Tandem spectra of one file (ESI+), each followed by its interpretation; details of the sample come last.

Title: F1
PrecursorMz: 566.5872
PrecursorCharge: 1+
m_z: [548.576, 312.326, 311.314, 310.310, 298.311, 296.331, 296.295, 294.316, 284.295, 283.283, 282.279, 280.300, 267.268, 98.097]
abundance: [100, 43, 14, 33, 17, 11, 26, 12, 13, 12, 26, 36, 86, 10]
C37H76NO2+; most likely C37H75NO2 as [M+H]+. No structure assigned. Retention time: 62.4 min.
Peaks:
98.097 C6H12N+
267.268 C18H35O+
280.300 C19H38N+
282.279 C18H36NO+
284.295 C18H38NO+
294.316 C20H40N+
296.295 C19H38NO+
296.331 C20H42N+
298.311 C19H40NO+
310.310 C20H40NO+
312.326 C20H42NO+
548.576 C37H74NO+ (H2O lost)

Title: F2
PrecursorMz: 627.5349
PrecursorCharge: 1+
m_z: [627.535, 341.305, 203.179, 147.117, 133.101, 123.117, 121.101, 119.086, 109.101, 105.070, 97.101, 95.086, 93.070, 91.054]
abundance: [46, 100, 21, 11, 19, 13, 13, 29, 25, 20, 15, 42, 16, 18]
C41H71O4+; most likely C41H72O5 as [M+H-H2O]+. No structure assigned. Retention time: 50.9 min.
Peaks:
91.054 C7H7+
93.070 C7H9+
95.086 C7H11+
97.101 C7H13+
105.070 C8H9+
109.101 C8H13+
119.086 C9H11+
121.101 C9H13+
123.117 C9H15+
133.101 C10H13+
147.117 C11H15+
203.179 C15H23+
341.305 C21H41O3+
627.535 C41H71O4+ (precursor)

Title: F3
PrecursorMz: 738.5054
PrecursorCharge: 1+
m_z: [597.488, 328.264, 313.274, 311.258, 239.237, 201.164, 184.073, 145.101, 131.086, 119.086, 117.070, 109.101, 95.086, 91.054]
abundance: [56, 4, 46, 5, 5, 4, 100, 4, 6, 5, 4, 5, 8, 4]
Composition C41H73NO8P+; not identified further. Likely class: Glycerophospholipids. Retention time: 51.3 min.
Peaks:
91.054 C7H7+
95.086 C7H11+
109.101 C8H13+
117.070 C9H9+
119.086 C9H11+
131.086 C10H11+
184.073 C5H15NO4P+
201.164 C15H21+
239.237 C16H31O+
311.258 C19H35O3+
313.274 C19H37O3+
328.264 C22H34NO+
597.488 C39H65O4+

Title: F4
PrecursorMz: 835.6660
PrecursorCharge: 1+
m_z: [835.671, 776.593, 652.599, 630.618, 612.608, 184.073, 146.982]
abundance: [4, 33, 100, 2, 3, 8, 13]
C47H93N2NaO6P+; most likely C47H93N2O6P as [M+Na]+. No structure assigned. Likely class: Sphingolipids. Retention time: 60.9 min.
Peaks:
776.593 C44H84NNaO6P+ (C3H9N lost)
835.671 C47H93N2NaO6P+ (precursor)

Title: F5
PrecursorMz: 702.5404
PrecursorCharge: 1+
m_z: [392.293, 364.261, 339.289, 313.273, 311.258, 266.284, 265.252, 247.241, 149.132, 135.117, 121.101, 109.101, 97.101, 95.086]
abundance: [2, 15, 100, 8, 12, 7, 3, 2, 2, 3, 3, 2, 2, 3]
C39H77NO7P+; most likely C39H76NO7P as [M+H]+. No structure assigned. Retention time: 58.7 min.
Peaks:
266.284 C18H36N+
311.258 C19H35O3+
313.273 C19H37O3+
339.289 C21H39O3+

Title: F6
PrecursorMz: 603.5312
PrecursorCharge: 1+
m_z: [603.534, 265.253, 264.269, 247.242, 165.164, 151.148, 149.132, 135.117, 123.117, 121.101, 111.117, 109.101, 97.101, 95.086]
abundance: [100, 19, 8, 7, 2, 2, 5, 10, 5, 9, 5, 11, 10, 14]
C39H71O4+; most likely C39H72O5 as [M+H-H2O]+. No structure assigned. Retention time: 61.3 min.
Peaks:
95.086 C7H11+
97.101 C7H13+
109.101 C8H13+
111.117 C8H15+
121.101 C9H13+
123.117 C9H15+
135.117 C10H15+
149.132 C11H17+
151.148 C11H19+
165.164 C12H21+
247.242 C18H31+
265.253 C18H33O+
603.534 C39H71O4+ (precursor)

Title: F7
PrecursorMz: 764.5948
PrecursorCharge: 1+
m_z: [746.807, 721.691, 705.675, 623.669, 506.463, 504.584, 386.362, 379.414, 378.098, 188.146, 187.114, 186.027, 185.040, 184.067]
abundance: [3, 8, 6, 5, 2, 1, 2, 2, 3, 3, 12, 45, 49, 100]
No confident match or formula. Retention time: 55.9 min.

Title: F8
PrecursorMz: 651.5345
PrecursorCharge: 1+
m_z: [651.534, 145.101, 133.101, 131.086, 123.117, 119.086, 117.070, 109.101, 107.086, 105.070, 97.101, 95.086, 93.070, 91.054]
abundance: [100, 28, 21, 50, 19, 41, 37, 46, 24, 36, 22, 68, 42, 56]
C43H71O4+; most likely C43H72O5 as [M+H-H2O]+. No structure assigned. Retention time: 49.6 min.
Peaks:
91.054 C7H7+
93.070 C7H9+
95.086 C7H11+
97.101 C7H13+
105.070 C8H9+
107.086 C8H11+
109.101 C8H13+
117.070 C9H9+
119.086 C9H11+
123.117 C9H15+
131.086 C10H11+
133.101 C10H13+
145.101 C11H13+
651.534 C43H71O4+ (precursor)

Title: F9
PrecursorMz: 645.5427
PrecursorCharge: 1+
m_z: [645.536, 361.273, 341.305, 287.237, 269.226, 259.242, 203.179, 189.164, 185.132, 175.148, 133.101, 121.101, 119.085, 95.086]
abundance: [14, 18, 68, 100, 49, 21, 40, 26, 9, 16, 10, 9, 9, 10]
C41H73O5+; most likely C41H72O5 as [M+H]+. No structure assigned. Retention time: 61.4 min.
Peaks:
95.086 C7H11+
119.085 C9H11+
121.101 C9H13+
133.101 C10H13+
175.148 C13H19+
185.132 C14H17+
189.164 C14H21+
203.179 C15H23+
259.242 C19H31+
269.226 C20H29+
287.237 C20H31O+
341.305 C21H41O3+
361.273 C23H37O3+

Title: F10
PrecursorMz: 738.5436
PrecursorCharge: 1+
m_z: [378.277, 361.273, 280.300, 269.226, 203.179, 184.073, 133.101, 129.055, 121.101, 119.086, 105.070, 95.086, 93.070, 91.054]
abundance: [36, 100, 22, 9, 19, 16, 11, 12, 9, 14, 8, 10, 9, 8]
Composition C42H77NO7P+; not identified further. Retention time: 56.5 min.
Peaks:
91.054 C7H7+
93.070 C7H9+
95.086 C7H11+
105.070 C8H9+
119.086 C9H11+
121.101 C9H13+
129.055 C6H9O3+
133.101 C10H13+
184.073 C5H15NO4P+
203.179 C15H23+
269.226 C20H29+
280.300 C19H38N+
361.273 C23H37O3+

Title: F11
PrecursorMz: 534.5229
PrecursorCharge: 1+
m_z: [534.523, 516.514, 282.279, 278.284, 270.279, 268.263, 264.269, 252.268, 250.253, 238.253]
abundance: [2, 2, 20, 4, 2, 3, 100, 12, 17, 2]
ceramide; Cer 18:1;O2/17:0; C35H69NO3; [M+H-H2O]+. Retention time: 57.3 min.
Peaks:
250.253 C17H32N+
252.268 C17H34N+
264.269 C18H34N+
282.279 C18H36NO+
534.523 C35H68NO2+ (precursor)

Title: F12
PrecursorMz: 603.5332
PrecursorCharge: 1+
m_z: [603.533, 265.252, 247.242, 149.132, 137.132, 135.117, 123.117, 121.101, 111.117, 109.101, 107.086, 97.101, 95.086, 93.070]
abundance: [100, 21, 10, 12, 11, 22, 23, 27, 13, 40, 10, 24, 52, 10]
C39H71O4+; most likely C39H72O5 as [M+H-H2O]+. No structure assigned. Retention time: 57.6 min.
Peaks:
93.070 C7H9+
95.086 C7H11+
97.101 C7H13+
107.086 C8H11+
109.101 C8H13+
111.117 C8H15+
121.101 C9H13+
123.117 C9H15+
135.117 C10H15+
137.132 C10H17+
149.132 C11H17+
247.242 C18H31+
265.252 C18H33O+
603.533 C39H71O4+ (precursor)

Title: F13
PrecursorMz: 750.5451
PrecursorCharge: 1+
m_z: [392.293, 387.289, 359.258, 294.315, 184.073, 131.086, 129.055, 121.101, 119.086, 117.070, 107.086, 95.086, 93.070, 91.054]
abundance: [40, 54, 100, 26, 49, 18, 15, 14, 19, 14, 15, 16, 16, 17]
Composition C43H77NO7P+; not identified further. Likely class: Glycerophospholipids. Retention time: 56.8 min.
Peaks:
91.054 C7H7+
93.070 C7H9+
95.086 C7H11+
107.086 C8H11+
117.070 C9H9+
119.086 C9H11+
121.101 C9H13+
129.055 C6H9O3+
131.086 C10H11+
184.073 C5H15NO4P+
294.315 C20H40N+
359.258 C23H35O3+
387.289 C25H39O3+

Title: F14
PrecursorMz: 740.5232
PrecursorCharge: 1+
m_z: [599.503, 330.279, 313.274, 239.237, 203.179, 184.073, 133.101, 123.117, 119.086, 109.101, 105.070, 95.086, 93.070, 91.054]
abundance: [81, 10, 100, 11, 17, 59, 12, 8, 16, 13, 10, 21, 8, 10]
Composition C41H75NO8P+; not identified further. Likely class: Glycerophospholipids. Retention time: 53.5 min.
Peaks:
91.054 C7H7+
93.070 C7H9+
95.086 C7H11+
105.070 C8H9+
109.101 C8H13+
119.086 C9H11+
123.117 C9H15+
133.101 C10H13+
184.073 C5H15NO4P+
203.179 C15H23+
239.237 C16H31O+
313.274 C19H37O3+
330.279 C22H36NO+
599.503 C39H67O4+

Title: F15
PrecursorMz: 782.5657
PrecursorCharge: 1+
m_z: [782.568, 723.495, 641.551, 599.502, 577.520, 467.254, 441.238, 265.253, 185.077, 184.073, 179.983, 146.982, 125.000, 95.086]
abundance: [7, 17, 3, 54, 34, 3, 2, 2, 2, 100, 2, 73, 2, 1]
Composition C42H82NNaO8P+; not identified further. Retention time: 56.6 min.
Peaks:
146.982 C2H5NaO4P+
723.495 C39H73NaO8P+ (C3H9N lost)
782.568 C42H82NNaO8P+ (precursor)

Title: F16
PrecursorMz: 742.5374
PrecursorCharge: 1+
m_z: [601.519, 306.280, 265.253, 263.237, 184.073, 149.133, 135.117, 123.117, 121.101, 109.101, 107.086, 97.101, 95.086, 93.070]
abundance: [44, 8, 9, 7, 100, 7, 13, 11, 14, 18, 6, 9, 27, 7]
Composition C41H77NO8P+; not identified further. Likely class: Glycerophospholipids. Retention time: 54.3 min.
Peaks:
93.070 C7H9+
95.086 C7H11+
97.101 C7H13+
107.086 C8H11+
109.101 C8H13+
121.101 C9H13+
123.117 C9H15+
135.117 C10H15+
149.133 C11H17+
184.073 C5H15NO4P+
263.237 C18H31O+
265.253 C18H33O+
306.280 C20H36NO+
601.519 C39H69O4+

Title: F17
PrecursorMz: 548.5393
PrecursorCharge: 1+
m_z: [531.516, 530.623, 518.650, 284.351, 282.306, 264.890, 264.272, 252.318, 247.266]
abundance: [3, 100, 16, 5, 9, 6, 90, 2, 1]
Fragments are those of a ceramide. Mass fits Cer 18:1;O2/18:0, C36H71NO3, as [M+H-H2O]+. Retention time: 58.6 min.

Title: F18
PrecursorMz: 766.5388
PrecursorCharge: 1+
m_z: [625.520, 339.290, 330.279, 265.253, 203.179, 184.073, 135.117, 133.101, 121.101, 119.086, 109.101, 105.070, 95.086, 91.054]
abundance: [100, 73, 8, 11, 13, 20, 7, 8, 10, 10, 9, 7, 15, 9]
Composition C43H77NO8P+; not identified further. Likely class: Glycerophospholipids. Retention time: 54.2 min.
Peaks:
91.054 C7H7+
95.086 C7H11+
105.070 C8H9+
109.101 C8H13+
119.086 C9H11+
121.101 C9H13+
133.101 C10H13+
135.117 C10H15+
184.073 C5H15NO4P+
203.179 C15H23+
265.253 C18H33O+
330.279 C22H36NO+
339.290 C21H39O3+
625.520 C41H69O4+

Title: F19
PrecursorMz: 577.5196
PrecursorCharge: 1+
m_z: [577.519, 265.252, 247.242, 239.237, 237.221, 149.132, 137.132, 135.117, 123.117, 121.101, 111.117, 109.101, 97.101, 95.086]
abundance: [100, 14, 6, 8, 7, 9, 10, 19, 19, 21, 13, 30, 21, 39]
Composition C37H69O4+; not identified further. Likely class: Glycerolipids. Retention time: 50.9 min.
Peaks:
95.086 C7H11+
97.101 C7H13+
109.101 C8H13+
111.117 C8H15+
121.101 C9H13+
123.117 C9H15+
135.117 C10H15+
137.132 C10H17+
149.132 C11H17+
237.221 C16H29O+
239.237 C16H31O+
247.242 C18H31+
265.252 C18H33O+
577.519 C37H69O4+ (precursor)

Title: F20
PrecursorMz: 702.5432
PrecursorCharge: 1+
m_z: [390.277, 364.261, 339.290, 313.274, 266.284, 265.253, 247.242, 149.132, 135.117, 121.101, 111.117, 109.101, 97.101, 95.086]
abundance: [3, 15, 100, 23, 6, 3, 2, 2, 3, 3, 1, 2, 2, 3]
Composition C39H77NO7P+; not identified further. Retention time: 57.6 min.
Peaks:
266.284 C18H36N+
313.274 C19H37O3+
339.290 C21H39O3+

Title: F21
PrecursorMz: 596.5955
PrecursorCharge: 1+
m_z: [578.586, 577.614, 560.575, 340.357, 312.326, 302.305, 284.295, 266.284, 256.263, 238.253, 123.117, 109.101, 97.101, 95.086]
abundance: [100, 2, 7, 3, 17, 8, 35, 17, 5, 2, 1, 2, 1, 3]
C38H78NO3+; most likely C38H77NO3 as [M+H]+. No structure assigned. Retention time: 62.2 min.
Peaks:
256.263 C16H34NO+
266.284 C18H36N+
284.295 C18H38NO+
302.305 C18H40NO2+
312.326 C20H42NO+
560.575 C38H74NO+ (2 H2O lost)
578.586 C38H76NO2+ (H2O lost)

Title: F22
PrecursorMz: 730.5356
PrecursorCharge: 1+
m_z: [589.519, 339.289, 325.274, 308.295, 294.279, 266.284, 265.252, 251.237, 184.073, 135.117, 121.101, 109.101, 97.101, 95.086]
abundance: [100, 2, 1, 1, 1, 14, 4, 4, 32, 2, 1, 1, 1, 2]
Composition C40H77NO8P+; not identified further. Retention time: 55.1 min.
Peaks:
184.073 C5H15NO4P+
266.284 C18H36N+
589.519 C38H69O4+

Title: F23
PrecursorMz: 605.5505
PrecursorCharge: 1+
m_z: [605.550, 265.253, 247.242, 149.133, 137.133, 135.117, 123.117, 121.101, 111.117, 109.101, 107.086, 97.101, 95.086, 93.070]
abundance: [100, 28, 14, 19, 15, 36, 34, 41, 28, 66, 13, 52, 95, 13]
Composition C39H73O4+; not identified further. Retention time: 53.9 min.
Peaks:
93.070 C7H9+
95.086 C7H11+
97.101 C7H13+
107.086 C8H11+
109.101 C8H13+
111.117 C8H15+
121.101 C9H13+
123.117 C9H15+
135.117 C10H15+
137.133 C10H17+
149.133 C11H17+
247.242 C18H31+
265.253 C18H33O+
605.550 C39H73O4+ (precursor)

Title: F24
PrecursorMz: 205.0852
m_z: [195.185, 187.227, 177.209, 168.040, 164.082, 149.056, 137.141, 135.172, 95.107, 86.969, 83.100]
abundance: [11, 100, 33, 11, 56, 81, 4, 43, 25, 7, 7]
Unknown. Retention time: 60.0 min.

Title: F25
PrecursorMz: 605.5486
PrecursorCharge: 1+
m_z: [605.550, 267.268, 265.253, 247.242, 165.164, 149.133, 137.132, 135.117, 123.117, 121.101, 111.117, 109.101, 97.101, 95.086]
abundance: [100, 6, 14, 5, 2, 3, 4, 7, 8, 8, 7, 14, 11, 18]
C39H73O4+; most likely C39H74O5 as [M+H-H2O]+. No structure assigned. Retention time: 58.7 min.
Peaks:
95.086 C7H11+
97.101 C7H13+
109.101 C8H13+
111.117 C8H15+
121.101 C9H13+
123.117 C9H15+
135.117 C10H15+
137.132 C10H17+
149.133 C11H17+
165.164 C12H21+
247.242 C18H31+
265.253 C18H33O+
267.268 C18H35O+
605.550 C39H73O4+ (precursor)

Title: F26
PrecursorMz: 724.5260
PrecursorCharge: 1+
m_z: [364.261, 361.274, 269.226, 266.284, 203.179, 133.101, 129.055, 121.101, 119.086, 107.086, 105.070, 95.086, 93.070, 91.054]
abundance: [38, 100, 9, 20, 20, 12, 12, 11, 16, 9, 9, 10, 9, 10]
Composition C41H75NO7P+; not identified further. Retention time: 55.2 min.
Peaks:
91.054 C7H7+
93.070 C7H9+
95.086 C7H11+
105.070 C8H9+
107.086 C8H11+
119.086 C9H11+
121.101 C9H13+
129.055 C6H9O3+
133.101 C10H13+
203.179 C15H23+
266.284 C18H36N+
269.226 C20H29+
361.274 C23H37O3+

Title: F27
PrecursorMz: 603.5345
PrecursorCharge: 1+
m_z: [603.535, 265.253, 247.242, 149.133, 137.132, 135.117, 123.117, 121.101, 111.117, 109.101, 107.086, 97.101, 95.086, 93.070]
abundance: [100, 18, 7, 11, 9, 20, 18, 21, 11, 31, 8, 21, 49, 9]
C39H71O4+; most likely C39H72O5 as [M+H-H2O]+. No structure assigned. Likely class: Glycerolipids. Retention time: 51.5 min.
Peaks:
93.070 C7H9+
95.086 C7H11+
97.101 C7H13+
107.086 C8H11+
109.101 C8H13+
111.117 C8H15+
121.101 C9H13+
123.117 C9H15+
135.117 C10H15+
137.132 C10H17+
149.133 C11H17+
247.242 C18H31+
265.253 C18H33O+
603.535 C39H71O4+ (precursor)

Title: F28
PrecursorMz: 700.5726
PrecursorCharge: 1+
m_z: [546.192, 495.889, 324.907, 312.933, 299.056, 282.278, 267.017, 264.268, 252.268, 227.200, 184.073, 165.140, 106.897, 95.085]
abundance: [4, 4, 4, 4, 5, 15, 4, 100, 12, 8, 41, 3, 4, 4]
hexosylceramide; HexCer 18:1;O2/16:0; C40H77NO8; [M+H]+. Retention time: 52.3 min.
Peaks:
227.200 C14H27O2+
252.268 C17H34N+
264.268 C18H34N+
282.278 C18H36NO+

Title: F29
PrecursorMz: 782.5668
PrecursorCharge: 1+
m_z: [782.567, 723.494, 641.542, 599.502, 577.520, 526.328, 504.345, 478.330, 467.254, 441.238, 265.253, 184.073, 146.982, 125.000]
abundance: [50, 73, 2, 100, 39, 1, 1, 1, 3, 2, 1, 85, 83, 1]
[M+Na]+ of PC 34:1, C42H82NO8P. Retention time: 55.5 min.
Peaks:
146.982 C2H5NaO4P+
723.494 C39H73NaO8P+ (C3H9N lost)
782.567 C42H82NNaO8P+ (precursor)

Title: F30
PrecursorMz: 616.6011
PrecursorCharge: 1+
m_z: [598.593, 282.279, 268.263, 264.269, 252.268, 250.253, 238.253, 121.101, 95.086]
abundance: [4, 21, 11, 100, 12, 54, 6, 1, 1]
Fragments are those of a ceramide. Mass fits Cer 41:2;O2, C41H79NO3, as [M+H-H2O]+. Retention time: 62.5 min.
Peaks:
238.253 C16H32N+
250.253 C17H32N+
252.268 C17H34N+
264.269 C18H34N+
268.263 C17H34NO+
282.279 C18H36NO+

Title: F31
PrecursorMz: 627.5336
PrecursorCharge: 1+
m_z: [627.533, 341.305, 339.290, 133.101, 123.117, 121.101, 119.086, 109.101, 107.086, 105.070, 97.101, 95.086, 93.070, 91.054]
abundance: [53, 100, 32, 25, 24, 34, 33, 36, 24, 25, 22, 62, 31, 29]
C41H71O4+; most likely C41H72O5 as [M+H-H2O]+. No structure assigned. Retention time: 50.0 min.
Peaks:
91.054 C7H7+
93.070 C7H9+
95.086 C7H11+
97.101 C7H13+
105.070 C8H9+
107.086 C8H11+
109.101 C8H13+
119.086 C9H11+
121.101 C9H13+
123.117 C9H15+
133.101 C10H13+
339.290 C21H39O3+
341.305 C21H41O3+
627.533 C41H71O4+ (precursor)

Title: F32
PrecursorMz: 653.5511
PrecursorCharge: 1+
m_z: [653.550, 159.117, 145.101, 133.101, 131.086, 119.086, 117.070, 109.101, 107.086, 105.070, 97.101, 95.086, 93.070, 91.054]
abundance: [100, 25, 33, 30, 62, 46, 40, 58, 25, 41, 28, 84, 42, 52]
Composition C43H73O4+; not identified further. Retention time: 50.6 min.
Peaks:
91.054 C7H7+
93.070 C7H9+
95.086 C7H11+
97.101 C7H13+
105.070 C8H9+
107.086 C8H11+
109.101 C8H13+
117.070 C9H9+
119.086 C9H11+
131.086 C10H11+
133.101 C10H13+
145.101 C11H13+
159.117 C12H15+
653.550 C43H73O4+ (precursor)

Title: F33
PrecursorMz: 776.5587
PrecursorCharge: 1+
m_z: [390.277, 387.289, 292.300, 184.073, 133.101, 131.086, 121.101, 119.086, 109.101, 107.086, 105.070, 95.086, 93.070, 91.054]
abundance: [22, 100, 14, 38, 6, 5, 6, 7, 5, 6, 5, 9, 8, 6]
Composition C45H79NO7P+; not identified further. Retention time: 56.2 min.
Peaks:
91.054 C7H7+
93.070 C7H9+
95.086 C7H11+
105.070 C8H9+
107.086 C8H11+
109.101 C8H13+
119.086 C9H11+
121.101 C9H13+
131.086 C10H11+
133.101 C10H13+
184.073 C5H15NO4P+
292.300 C20H38N+
387.289 C25H39O3+

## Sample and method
Organism or sample type: Homo sapiens
Acquired on: LTQ Orbitrap Velos
Time: 48 h
Method: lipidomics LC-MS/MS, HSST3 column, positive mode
Material: primary lung fibroblasts
Treatment: mock infection (control)
Title: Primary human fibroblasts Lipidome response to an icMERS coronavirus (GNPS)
